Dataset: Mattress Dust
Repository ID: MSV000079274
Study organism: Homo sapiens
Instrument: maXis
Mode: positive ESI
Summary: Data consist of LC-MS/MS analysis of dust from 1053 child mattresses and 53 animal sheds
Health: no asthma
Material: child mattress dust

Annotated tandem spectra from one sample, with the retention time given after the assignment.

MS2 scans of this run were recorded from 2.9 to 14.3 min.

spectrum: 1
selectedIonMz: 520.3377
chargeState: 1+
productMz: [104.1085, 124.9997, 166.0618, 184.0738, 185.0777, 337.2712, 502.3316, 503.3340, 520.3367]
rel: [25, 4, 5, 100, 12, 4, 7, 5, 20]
Lipid LPC 18:2 (C26H50NO7P, [M+H]+), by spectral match. Class: lysophosphatidylcholine. RT 450 s.
Annotated peaks: 104.1085: C5H14NO+; 124.9997: C2H6O4P+; 166.0618: C5H13NO3P+; 502.3316: C26H49NO6P+ (loss of H2O); 520.3367: precursor

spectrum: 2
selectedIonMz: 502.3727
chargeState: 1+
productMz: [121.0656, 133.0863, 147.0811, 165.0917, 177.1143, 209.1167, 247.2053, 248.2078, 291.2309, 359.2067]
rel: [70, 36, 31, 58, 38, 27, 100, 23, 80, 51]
Ion formula C27H52NO7+; adduct and structure open. Likely class: Benzene and substituted derivatives. (p = 1.00). RT 507 s.
Annotated peaks: 121.0656: C8H9O+; 147.0811: C10H11O+; 165.0917: C10H13O2+; 209.1167: C12H17O3+; 247.2053: C17H27O+; 359.2067: C18H31O7+

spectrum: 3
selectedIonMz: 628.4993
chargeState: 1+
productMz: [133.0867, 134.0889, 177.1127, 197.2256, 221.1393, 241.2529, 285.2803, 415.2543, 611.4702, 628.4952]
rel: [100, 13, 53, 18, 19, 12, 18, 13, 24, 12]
C32H70NO10+; most likely C32H66O10 as [M+NH4]+. No structure assigned. Likely class: Organooxygen compounds. (p = 0.99). RT 570 s.
Ranked candidates for C32H66O10 [M+NH4]+: 0.49 CCCCCCCCCCCCCCOCCOCCOCCOCCOCCOCCOCCOCCOCCO; 0.51 something else
Annotated peaks: 177.1127: C8H17O4+; 197.2256: C14H29+; 221.1393: C10H21O5+; 241.2529: C16H33O+; 285.2803: C18H37O2+; 415.2543: C18H39O10+; 611.4702: C32H67O10+ (loss of NH3); 628.4952: precursor

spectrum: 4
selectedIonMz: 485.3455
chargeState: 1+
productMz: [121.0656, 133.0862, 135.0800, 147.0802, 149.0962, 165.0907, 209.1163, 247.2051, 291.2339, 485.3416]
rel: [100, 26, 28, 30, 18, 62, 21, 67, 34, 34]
C27H49O7+; most likely C27H48O7 as [M+H]+. No structure assigned. Likely class: Phenol ethers. (p = 0.94). RT 507 s.
Ranked candidates for C27H48O7 [M+H]+: 0.44 CCCCCCCCCc1ccc(OCCOCCOCCOCCOCCOCCO)cc1; 0.11 CCCCCCC(C)(C)c1ccc(OCCOCCOCCOCCOCCOCCO)cc1; 0.09 CCCCCCCCCc1ccccc1OCCOCCOCCOCCOCCOCCO; 0.05 CCC(C)CCC(CC)c1ccc(OCCOCCOCCOCCOCCOCCO)cc1; 0.31 something else
Annotated peaks: 121.0656: C8H9O+; 135.0800: C9H11O+; 147.0802: C10H11O+; 149.0962: C10H13O+; 165.0907: C10H13O2+; 209.1163: C12H17O3+; 247.2051: C17H27O+; 291.2339: C19H31O2+; 485.3416: precursor

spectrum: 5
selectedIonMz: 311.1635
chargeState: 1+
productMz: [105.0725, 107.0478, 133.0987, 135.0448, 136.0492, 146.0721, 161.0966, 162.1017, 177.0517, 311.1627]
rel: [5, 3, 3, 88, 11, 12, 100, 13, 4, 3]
Level 2: Avobenzone | C20H22O3 | [M+H]+ | C(C(=O)c1ccc(OC)cc1)C(=O)c1ccc(C(C)(C)C)cc1. Belongs to Linear 1,3-diarylpropanoids. RT 477 s.
Annotated peaks: 107.0478: C7H7O+; 135.0448: C8H7O2+ methylenedioxybenzyl or methoxybenzoyl; 161.0966: C11H13O+; 311.1627: precursor

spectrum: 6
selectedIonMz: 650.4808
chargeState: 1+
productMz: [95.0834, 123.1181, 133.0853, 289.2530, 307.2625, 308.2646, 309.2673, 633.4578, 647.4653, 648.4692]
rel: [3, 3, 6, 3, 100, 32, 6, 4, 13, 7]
Ion formula C32H69NNaO10+; adduct and structure open. Another ion of the same compound would help confirm this. (p = 0.95). RT 573 s.
Annotated peaks: 633.4578: C32H66NaO10+ (loss of NH3)

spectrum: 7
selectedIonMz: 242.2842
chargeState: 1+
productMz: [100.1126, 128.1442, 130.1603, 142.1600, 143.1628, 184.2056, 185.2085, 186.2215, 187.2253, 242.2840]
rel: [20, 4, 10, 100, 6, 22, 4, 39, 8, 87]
[M]+ of C16H36N: Tetrabutylammonium, CCCC[N+](CCCC)(CCCC)CCCC. (p = 0.97). RT 337 s.
Ranked candidates for C16H36N [M]+: 0.97 Tetrabutylammonium, CCCC[N+](CCCC)(CCCC)CCCC; 0.03 something else
Annotated peaks: 100.1126: C6H14N+; 128.1442: C8H18N+; 130.1603: C8H20N+; 142.1600: C9H20N+; 184.2056: C12H26N+ (loss of C4H10); 186.2215: C12H28N+ (loss of C4H8); 242.2840: precursor
